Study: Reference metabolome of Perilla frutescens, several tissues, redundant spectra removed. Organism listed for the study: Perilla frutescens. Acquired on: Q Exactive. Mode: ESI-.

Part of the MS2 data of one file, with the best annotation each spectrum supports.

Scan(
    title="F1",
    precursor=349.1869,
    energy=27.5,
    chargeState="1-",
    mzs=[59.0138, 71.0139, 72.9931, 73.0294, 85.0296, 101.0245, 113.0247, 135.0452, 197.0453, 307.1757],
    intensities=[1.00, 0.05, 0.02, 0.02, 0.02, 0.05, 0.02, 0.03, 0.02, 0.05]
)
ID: Ion formula C16H29O8-; adduct and structure open. Likely class: Fatty Acyls.
Peak assignments: m/z 59.0138 C2H3O2-; m/z 71.0139 C3H3O2-; m/z 101.0245 C4H5O3-

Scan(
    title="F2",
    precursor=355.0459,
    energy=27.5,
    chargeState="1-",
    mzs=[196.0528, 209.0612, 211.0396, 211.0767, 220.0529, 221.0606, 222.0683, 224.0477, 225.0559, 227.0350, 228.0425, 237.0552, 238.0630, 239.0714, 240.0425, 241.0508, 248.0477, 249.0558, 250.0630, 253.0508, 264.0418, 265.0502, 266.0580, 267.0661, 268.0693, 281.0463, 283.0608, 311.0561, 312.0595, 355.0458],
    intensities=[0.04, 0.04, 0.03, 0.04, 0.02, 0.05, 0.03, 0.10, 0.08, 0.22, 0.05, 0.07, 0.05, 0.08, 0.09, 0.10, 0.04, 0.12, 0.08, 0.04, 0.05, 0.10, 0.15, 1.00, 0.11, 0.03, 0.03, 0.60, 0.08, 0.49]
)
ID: C18H11O8-; most likely C18H12O8 as [M-H]-. No structure assigned.
Peak assignments: m/z 221.0606 C15H9O2- (loss of C3H2O6); m/z 224.0477 C14H8O3-•; m/z 225.0559 C14H9O3- (loss of C4H2O5); m/z 227.0350 C13H7O4- (loss of C5H4O4); m/z 239.0714 C15H11O3- (loss of C3O5); m/z 241.0508 C14H9O4- (loss of C4H2O4); m/z 249.0558 C16H9O3- (loss of C2H2O5); m/z 253.0508 C15H9O4- (loss of C3H2O4); m/z 267.0661 C16H11O4- (loss of C2O4); m/z 311.0561 C17H11O6- (loss of CO2); m/z 355.0458 C18H11O8- precursor

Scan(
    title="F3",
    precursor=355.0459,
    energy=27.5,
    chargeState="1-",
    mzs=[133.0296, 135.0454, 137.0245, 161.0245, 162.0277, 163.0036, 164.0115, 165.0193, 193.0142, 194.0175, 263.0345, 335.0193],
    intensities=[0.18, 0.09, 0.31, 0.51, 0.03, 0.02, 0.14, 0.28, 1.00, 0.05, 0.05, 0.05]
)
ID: Best ion formula, uncertain: C18H11O8-.
Peak assignments: m/z 133.0296 C8H5O2-; m/z 137.0245 C7H5O3-; m/z 161.0245 C9H5O3- (loss of C9H6O5); m/z 165.0193 C8H5O4- (loss of C10H6O4); m/z 193.0142 C9H5O5- (loss of C9H6O3)

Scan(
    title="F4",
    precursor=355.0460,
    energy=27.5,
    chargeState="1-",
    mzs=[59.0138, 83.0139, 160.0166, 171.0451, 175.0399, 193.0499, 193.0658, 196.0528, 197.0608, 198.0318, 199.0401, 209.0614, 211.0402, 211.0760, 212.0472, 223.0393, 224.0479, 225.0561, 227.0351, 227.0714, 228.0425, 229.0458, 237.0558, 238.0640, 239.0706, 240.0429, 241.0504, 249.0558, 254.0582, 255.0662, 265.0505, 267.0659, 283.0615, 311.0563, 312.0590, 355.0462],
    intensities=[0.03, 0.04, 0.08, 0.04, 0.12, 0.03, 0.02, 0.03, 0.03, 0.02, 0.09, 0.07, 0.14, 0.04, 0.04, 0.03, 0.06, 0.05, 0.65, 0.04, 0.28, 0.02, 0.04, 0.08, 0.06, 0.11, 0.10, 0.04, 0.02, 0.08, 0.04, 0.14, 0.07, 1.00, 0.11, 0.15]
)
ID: C18H11O8-; most likely C18H12O8 as [M-H]-. No structure assigned.
Peak assignments: m/z 83.0139 C4H3O2-; m/z 175.0399 C10H7O3- (loss of C8H4O5); m/z 199.0401 C12H7O3- (loss of C6H4O5); m/z 209.0614 C14H9O2- (loss of C4H2O6); m/z 211.0402 C13H7O3- (loss of C5H4O5); m/z 225.0561 C14H9O3- (loss of C4H2O5); m/z 227.0351 C13H7O4- (loss of C5H4O4); m/z 228.0425 C13H8O4-•; m/z 237.0558 C15H9O3- (loss of C3H2O5); m/z 240.0429 C14H8O4-•; m/z 241.0504 C14H9O4- (loss of C4H2O4); m/z 255.0662 C15H11O4- (loss of C3O4); m/z 265.0505 C16H9O4- (loss of C2H2O4); m/z 283.0615 C16H11O5- (loss of C2O3); m/z 311.0563 C17H11O6- (loss of CO2); m/z 355.0462 C18H11O8- precursor

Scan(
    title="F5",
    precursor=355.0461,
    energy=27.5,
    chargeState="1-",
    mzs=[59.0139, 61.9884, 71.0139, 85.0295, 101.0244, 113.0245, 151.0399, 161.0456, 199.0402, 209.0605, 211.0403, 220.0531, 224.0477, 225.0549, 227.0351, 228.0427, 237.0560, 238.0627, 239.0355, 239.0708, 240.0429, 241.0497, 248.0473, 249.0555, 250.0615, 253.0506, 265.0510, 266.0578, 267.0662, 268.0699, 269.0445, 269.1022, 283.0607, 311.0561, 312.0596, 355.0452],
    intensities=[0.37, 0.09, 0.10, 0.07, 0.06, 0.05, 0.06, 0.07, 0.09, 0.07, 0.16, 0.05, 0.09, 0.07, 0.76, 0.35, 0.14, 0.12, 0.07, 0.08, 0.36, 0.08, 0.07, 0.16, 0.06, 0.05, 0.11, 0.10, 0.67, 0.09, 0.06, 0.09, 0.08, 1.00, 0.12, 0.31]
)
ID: C18H11O8-; most likely C18H12O8 as [M-H]-. No structure assigned.
Peak assignments: m/z 59.0139 C2H3O2-; m/z 71.0139 C3H3O2-; m/z 199.0402 C12H7O3- (loss of C6H4O5); m/z 209.0605 C14H9O2- (loss of C4H2O6); m/z 211.0403 C13H7O3- (loss of C5H4O5); m/z 227.0351 C13H7O4- (loss of C5H4O4); m/z 228.0427 C13H8O4-•; m/z 237.0560 C15H9O3- (loss of C3H2O5); m/z 240.0429 C14H8O4-•; m/z 249.0555 C16H9O3- (loss of C2H2O5); m/z 253.0506 C15H9O4- (loss of C3H2O4); m/z 265.0510 C16H9O4- (loss of C2H2O4); m/z 267.0662 C16H11O4- (loss of C2O4); m/z 311.0561 C17H11O6- (loss of CO2); m/z 355.0452 C18H11O8- precursor

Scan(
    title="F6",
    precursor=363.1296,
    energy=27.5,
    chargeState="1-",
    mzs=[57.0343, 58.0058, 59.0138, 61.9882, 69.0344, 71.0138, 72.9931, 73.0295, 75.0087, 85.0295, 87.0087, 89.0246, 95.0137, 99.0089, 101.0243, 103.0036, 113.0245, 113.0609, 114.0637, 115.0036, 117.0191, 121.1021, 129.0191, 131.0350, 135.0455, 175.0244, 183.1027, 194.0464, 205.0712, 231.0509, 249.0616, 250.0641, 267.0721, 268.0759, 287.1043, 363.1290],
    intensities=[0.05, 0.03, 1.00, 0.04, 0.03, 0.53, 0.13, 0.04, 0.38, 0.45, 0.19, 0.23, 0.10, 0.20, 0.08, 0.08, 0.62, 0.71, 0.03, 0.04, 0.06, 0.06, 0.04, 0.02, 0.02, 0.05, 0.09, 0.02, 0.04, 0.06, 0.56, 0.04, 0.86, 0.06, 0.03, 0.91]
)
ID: Ion formula C15H23O10-; adduct and structure open.
Peak assignments: m/z 57.0343 C3H5O-; m/z 59.0138 C2H3O2-; m/z 71.0138 C3H3O2-; m/z 72.9931 C2HO3-; m/z 73.0295 C3H5O2-; m/z 75.0087 C2H3O3-; m/z 85.0295 C4H5O2-; m/z 87.0087 C3H3O3-; m/z 89.0246 C3H5O3-; m/z 95.0137 C5H3O2-; m/z 99.0089 C4H3O3-; m/z 101.0243 C4H5O3-; m/z 103.0036 C3H3O4-; m/z 113.0245 C5H5O3-; m/z 113.0609 C6H9O2-; m/z 117.0191 C4H5O4-; m/z 121.1021 C9H13-; m/z 129.0191 C5H5O4-; m/z 175.0244 C6H7O6- (loss of C9H16O4); m/z 183.1027 C10H15O3- (loss of C5H8O7); m/z 231.0509 C9H11O7- (loss of C6H12O3); m/z 249.0616 C9H13O8- (loss of C6H10O2); m/z 267.0721 C9H15O9- (loss of C6H8O); m/z 363.1290 C15H23O10- precursor

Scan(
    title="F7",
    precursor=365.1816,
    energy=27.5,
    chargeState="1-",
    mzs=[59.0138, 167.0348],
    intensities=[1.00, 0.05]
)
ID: The ion is best explained as C16H29O9-.
Peak assignments: m/z 59.0138 C2H3O2-; m/z 167.0348 C8H7O4- (loss of C8H22O5)

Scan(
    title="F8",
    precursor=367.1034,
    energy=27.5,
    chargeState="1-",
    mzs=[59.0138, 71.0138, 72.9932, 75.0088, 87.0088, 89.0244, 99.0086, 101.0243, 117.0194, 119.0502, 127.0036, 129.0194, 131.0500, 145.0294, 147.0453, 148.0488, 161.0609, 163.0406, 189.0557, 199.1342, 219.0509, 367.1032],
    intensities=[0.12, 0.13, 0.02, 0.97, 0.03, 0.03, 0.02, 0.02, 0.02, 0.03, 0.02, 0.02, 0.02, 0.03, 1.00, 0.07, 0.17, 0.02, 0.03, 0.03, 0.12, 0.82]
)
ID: C17H19O9-; most likely C17H20O9 as [M-H]-. No structure assigned.
Peak assignments: m/z 59.0138 C2H3O2-; m/z 71.0138 C3H3O2-; m/z 75.0088 C2H3O3-; m/z 147.0453 C9H7O2-; m/z 161.0609 C10H9O2-; m/z 219.0509 C8H11O7- (loss of C9H8O2); m/z 367.1032 C17H19O9- precursor

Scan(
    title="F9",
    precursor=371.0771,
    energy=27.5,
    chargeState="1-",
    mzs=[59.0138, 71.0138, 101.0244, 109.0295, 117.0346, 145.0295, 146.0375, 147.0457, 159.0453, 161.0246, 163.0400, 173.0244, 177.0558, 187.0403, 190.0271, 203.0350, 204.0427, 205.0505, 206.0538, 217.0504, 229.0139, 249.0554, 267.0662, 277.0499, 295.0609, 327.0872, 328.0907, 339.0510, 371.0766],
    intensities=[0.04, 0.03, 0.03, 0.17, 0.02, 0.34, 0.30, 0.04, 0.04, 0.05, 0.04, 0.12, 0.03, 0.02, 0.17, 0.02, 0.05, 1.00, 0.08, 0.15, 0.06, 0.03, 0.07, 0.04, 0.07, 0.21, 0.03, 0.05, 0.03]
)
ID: C19H15O8-; most likely C19H16O8 as [M-H]-. No structure assigned.
Peak assignments: m/z 59.0138 C2H3O2-; m/z 109.0295 C6H5O2-; m/z 145.0295 C9H5O2-; m/z 146.0375 C9H6O2-•; m/z 159.0453 C10H7O2-; m/z 161.0246 C9H5O3-; m/z 190.0271 C10H6O4-•; m/z 205.0505 C11H9O4- (loss of C8H6O4); m/z 217.0504 C12H9O4- (loss of C7H6O4); m/z 267.0662 C16H11O4- (loss of C3H4O4); m/z 339.0510 C18H11O7- (loss of CH4O); m/z 371.0766 C19H15O8- precursor
Possible structures for C19H16O8 [M-H]- (probability): COC(=O)C1OC(=O)C(=Cc2ccc(O)c(O)c2)C1c1ccc(O)c(O)c1 0.07; COC(=O)C1C(=Cc2ccc(O)c(O)c2)C(=O)OC1c1ccc(O)c(O)c1 (in silico) 0.07; something else 0.86

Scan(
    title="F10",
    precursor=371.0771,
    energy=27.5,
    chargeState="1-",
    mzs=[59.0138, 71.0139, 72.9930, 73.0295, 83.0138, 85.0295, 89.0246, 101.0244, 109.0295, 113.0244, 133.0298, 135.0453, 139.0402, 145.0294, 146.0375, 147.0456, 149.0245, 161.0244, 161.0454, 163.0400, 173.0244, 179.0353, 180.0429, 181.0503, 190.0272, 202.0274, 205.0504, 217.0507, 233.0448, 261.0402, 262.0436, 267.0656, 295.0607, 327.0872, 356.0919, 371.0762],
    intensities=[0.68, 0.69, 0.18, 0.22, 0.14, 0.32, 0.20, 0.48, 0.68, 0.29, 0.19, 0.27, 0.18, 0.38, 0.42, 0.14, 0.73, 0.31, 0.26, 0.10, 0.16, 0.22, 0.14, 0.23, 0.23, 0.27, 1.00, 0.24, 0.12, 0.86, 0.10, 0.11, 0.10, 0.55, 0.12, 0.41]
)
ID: C19H15O8-; most likely C19H16O8 as [M-H]-. No structure assigned.
Peak assignments: m/z 59.0138 C2H3O2-; m/z 71.0139 C3H3O2-; m/z 72.9930 C2HO3-; m/z 73.0295 C3H5O2-; m/z 83.0138 C4H3O2-; m/z 85.0295 C4H5O2-; m/z 89.0246 C3H5O3-; m/z 101.0244 C4H5O3-; m/z 109.0295 C6H5O2-; m/z 113.0244 C5H5O3-; m/z 133.0298 C8H5O2-; m/z 135.0453 C8H7O2-; m/z 139.0402 C7H7O3-; m/z 145.0294 C9H5O2-; m/z 146.0375 C9H6O2-•; m/z 147.0456 C9H7O2-; m/z 149.0245 C8H5O3-; m/z 161.0244 C9H5O3-; m/z 163.0400 C9H7O3-; m/z 179.0353 C9H7O4- (loss of C10H8O4); m/z 180.0429 C9H8O4-•; m/z 181.0503 C9H9O4- (loss of C10H6O4); m/z 190.0272 C10H6O4-•; m/z 202.0274 C11H6O4-•; m/z 205.0504 C11H9O4- (loss of C8H6O4); m/z 217.0507 C12H9O4- (loss of C7H6O4); m/z 261.0402 C13H9O6- (loss of C6H6O2); m/z 327.0872 C18H15O6- (loss of CO2); m/z 371.0762 C19H15O8- precursor
Possible structures for C19H16O8 [M-H]- (probability): COC(=O)C1OC(=O)C(=Cc2ccc(O)c(O)c2)C1c1ccc(O)c(O)c1 0.32; COC(=O)C1C(=Cc2ccc(O)c(O)c2)C(=O)OC1c1ccc(O)c(O)c1 (in silico) 0.04; something else 0.64

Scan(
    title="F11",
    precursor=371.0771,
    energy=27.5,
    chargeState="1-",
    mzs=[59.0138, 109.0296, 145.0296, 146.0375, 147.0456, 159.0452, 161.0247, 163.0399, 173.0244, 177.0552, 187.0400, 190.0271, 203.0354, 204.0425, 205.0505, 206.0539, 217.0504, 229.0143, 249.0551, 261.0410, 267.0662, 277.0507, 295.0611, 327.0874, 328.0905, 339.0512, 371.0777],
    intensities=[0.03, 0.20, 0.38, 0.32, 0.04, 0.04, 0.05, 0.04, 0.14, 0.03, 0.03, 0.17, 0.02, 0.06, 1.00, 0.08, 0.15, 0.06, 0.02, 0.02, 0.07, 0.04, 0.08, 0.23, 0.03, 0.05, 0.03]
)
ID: C19H15O8-; most likely C19H16O8 as [M-H]-. No structure assigned.
Peak assignments: m/z 109.0296 C6H5O2-; m/z 145.0296 C9H5O2-; m/z 146.0375 C9H6O2-•; m/z 159.0452 C10H7O2-; m/z 161.0247 C9H5O3-; m/z 190.0271 C10H6O4-•; m/z 205.0505 C11H9O4- (loss of C8H6O4); m/z 217.0504 C12H9O4- (loss of C7H6O4); m/z 267.0662 C16H11O4- (loss of C3H4O4); m/z 277.0507 C17H9O4- (loss of C2H6O4); m/z 295.0611 C17H11O5- (loss of C2H4O3); m/z 327.0874 C18H15O6- (loss of CO2); m/z 339.0512 C18H11O7- (loss of CH4O); m/z 371.0777 C19H15O8- precursor
Possible structures for C19H16O8 [M-H]- (probability): COC(=O)C1OC(=O)C(=Cc2ccc(O)c(O)c2)C1c1ccc(O)c(O)c1 0.07; COC(=O)C1C(=Cc2ccc(O)c(O)c2)C(=O)OC1c1ccc(O)c(O)c1 (in silico) 0.07; something else 0.86

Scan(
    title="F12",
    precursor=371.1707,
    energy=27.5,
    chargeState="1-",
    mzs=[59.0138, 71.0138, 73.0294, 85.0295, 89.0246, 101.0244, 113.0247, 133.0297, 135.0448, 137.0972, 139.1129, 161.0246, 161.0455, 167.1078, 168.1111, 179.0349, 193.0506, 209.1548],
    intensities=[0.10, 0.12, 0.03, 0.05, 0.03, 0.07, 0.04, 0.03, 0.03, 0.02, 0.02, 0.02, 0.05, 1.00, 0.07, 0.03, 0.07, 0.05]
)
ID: C18H27O8-; most likely C18H28O8 as [M-H]-. No structure assigned.
Peak assignments: m/z 59.0138 C2H3O2-; m/z 71.0138 C3H3O2-; m/z 85.0295 C4H5O2-; m/z 101.0244 C4H5O3-; m/z 113.0247 C5H5O3-; m/z 161.0455 C6H9O5-; m/z 167.1078 C10H15O2-; m/z 193.0506 C10H9O4- (loss of C8H18O4); m/z 209.1548 C13H21O2- (loss of C5H6O6)

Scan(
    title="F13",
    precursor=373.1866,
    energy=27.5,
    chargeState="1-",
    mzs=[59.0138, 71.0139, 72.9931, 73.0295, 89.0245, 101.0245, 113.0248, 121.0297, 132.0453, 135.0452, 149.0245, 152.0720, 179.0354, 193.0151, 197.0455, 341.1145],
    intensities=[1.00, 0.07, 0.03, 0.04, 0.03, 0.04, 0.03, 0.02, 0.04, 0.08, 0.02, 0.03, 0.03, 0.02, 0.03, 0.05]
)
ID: C18H29O8-; most likely C18H30O8 as [M-H]-. No structure assigned.
Peak assignments: m/z 59.0138 C2H3O2-; m/z 71.0139 C3H3O2-; m/z 101.0245 C4H5O3-; m/z 135.0452 C8H7O2-

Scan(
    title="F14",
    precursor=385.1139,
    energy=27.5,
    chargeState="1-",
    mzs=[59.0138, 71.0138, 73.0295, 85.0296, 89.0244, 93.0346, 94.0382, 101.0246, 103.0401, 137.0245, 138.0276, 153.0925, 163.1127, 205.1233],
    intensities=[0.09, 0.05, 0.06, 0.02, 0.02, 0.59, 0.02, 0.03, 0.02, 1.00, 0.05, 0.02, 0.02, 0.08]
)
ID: Formula only (level 4): C17H22O10, [M-H]-.
Peak assignments: m/z 59.0138 C2H3O2-; m/z 71.0138 C3H3O2-; m/z 73.0295 C3H5O2-; m/z 93.0346 C6H5O-; m/z 137.0245 C7H5O3-; m/z 205.1233 C13H17O2- (loss of C4H4O8)

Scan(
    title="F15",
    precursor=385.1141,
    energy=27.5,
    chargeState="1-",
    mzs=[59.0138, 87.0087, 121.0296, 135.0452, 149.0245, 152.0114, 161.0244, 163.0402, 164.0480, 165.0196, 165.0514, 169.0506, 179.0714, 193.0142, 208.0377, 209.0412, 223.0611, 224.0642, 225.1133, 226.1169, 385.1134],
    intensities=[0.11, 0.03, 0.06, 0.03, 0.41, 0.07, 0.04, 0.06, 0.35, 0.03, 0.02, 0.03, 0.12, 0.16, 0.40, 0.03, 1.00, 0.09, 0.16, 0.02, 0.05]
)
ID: C17H21O10-; most likely C17H22O10 as [M-H]-. No structure assigned.
Peak assignments: m/z 59.0138 C2H3O2-; m/z 121.0296 C7H5O2-; m/z 149.0245 C8H5O3-; m/z 161.0244 C9H5O3-; m/z 163.0402 C9H7O3-; m/z 164.0480 C9H8O3-•; m/z 179.0714 C10H11O3-; m/z 193.0142 C9H5O5- (loss of C8H16O5); m/z 208.0377 C10H8O5-•; m/z 223.0611 C11H11O5- (loss of C6H10O5); m/z 225.1133 C12H17O4- (loss of C5H4O6); m/z 385.1134 C17H21O10- precursor
Possible structures for C17H22O10 [M-H]- (probability): Sinapic acid O-glucoside, COc1cc(C=CC(=O)O)cc(OC)c1OC1OC(CO)C(O)C(O)C1O 0.49; Sinapoylhexoside, COc1cc(C=CC(=O)OC2OC(CO)C(O)C(O)C2O)cc(OC)c1O 0.16; something else 0.35

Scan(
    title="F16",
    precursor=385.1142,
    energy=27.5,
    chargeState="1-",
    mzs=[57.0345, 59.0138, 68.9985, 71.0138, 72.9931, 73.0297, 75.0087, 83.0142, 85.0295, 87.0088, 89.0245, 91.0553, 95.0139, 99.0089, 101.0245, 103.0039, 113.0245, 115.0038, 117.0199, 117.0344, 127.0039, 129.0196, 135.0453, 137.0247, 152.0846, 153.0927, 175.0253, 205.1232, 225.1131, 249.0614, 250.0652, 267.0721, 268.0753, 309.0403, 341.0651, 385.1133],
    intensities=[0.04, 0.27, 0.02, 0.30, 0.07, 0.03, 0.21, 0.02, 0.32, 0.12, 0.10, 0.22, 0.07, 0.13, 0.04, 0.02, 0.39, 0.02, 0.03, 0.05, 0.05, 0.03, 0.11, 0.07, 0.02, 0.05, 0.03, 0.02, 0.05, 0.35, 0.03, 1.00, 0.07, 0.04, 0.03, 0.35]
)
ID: C17H21O10-; most likely C17H22O10 as [M-H]-. No structure assigned. Likely class: Organooxygen compounds.
Peak assignments: m/z 57.0345 C3H5O-; m/z 59.0138 C2H3O2-; m/z 71.0138 C3H3O2-; m/z 72.9931 C2HO3-; m/z 75.0087 C2H3O3-; m/z 85.0295 C4H5O2-; m/z 87.0088 C3H3O3-; m/z 89.0245 C3H5O3-; m/z 91.0553 C7H7-; m/z 95.0139 C5H3O2-; m/z 99.0089 C4H3O3-; m/z 113.0245 C5H5O3-; m/z 117.0344 C8H5O-; m/z 127.0039 C5H3O4-; m/z 135.0453 C8H7O2-; m/z 137.0247 C7H5O3-; m/z 153.0927 C9H13O2-; m/z 225.1131 C12H17O4- (loss of C5H4O6); m/z 249.0614 C9H13O8- (loss of C8H8O2); m/z 267.0721 C9H15O9- (loss of C8H6O); m/z 385.1133 C17H21O10- precursor
Possible structures for C17H22O10 [M-H]- (probability): O=C(Cc1ccccc1)OCC(O)COC1OC(C(=O)O)C(O)C(O)C1O (in silico) 0.12; O=C(Cc1ccccc1)OCC(CO)OC1OC(C(=O)O)C(O)C(O)C1O (in silico) 0.03; something else 0.85

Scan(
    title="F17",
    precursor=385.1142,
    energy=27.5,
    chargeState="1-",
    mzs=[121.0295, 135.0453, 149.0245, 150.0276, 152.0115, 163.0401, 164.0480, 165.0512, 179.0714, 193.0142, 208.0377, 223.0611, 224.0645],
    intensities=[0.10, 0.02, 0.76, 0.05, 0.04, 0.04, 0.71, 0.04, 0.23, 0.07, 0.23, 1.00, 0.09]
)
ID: C17H21O10-; most likely C17H22O10 as [M-H]-. No structure assigned.
Peak assignments: m/z 121.0295 C7H5O2-; m/z 149.0245 C8H5O3-; m/z 163.0401 C9H7O3-; m/z 164.0480 C9H8O3-•; m/z 179.0714 C10H11O3-; m/z 193.0142 C9H5O5- (loss of C8H16O5); m/z 208.0377 C10H8O5-•; m/z 223.0611 C11H11O5- (loss of C6H10O5)
Possible structures for C17H22O10 [M-H]- (probability): Sinapic acid O-glucoside, COc1cc(C=CC(=O)O)cc(OC)c1OC1OC(CO)C(O)C(O)C1O 0.49; Sinapoylhexoside, COc1cc(C=CC(=O)OC2OC(CO)C(O)C(O)C2O)cc(OC)c1O 0.16; something else 0.35

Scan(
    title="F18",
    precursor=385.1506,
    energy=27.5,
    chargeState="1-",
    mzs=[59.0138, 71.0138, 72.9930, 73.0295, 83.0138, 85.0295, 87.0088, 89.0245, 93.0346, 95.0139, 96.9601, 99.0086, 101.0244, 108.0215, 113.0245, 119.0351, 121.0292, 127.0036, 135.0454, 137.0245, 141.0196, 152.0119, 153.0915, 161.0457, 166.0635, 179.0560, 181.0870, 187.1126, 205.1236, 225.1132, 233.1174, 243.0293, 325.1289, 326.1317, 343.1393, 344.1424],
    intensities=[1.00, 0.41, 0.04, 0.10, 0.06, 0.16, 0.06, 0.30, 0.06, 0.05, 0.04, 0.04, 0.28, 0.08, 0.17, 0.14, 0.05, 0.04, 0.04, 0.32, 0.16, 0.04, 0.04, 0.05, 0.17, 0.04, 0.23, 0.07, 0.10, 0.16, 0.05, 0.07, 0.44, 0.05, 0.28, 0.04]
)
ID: Ion formula C18H25O9-; adduct and structure open.
Peak assignments: m/z 59.0138 C2H3O2-; m/z 71.0138 C3H3O2-; m/z 73.0295 C3H5O2-; m/z 83.0138 C4H3O2-; m/z 85.0295 C4H5O2-; m/z 87.0088 C3H3O3-; m/z 89.0245 C3H5O3-; m/z 93.0346 C6H5O-; m/z 95.0139 C5H3O2-; m/z 101.0244 C4H5O3-; m/z 113.0245 C5H5O3-; m/z 119.0351 C4H7O4-; m/z 121.0292 C7H5O2-; m/z 127.0036 C5H3O4-; m/z 135.0454 C8H7O2-; m/z 137.0245 C7H5O3-; m/z 141.0196 C6H5O4-; m/z 153.0915 C9H13O2-; m/z 161.0457 C6H9O5-; m/z 166.0635 C9H10O3-•; m/z 181.0870 C10H13O3-; m/z 187.1126 C13H15O- (loss of C5H10O8); m/z 205.1236 C13H17O2- (loss of C5H8O7); m/z 225.1132 C12H17O4- (loss of C6H8O5)
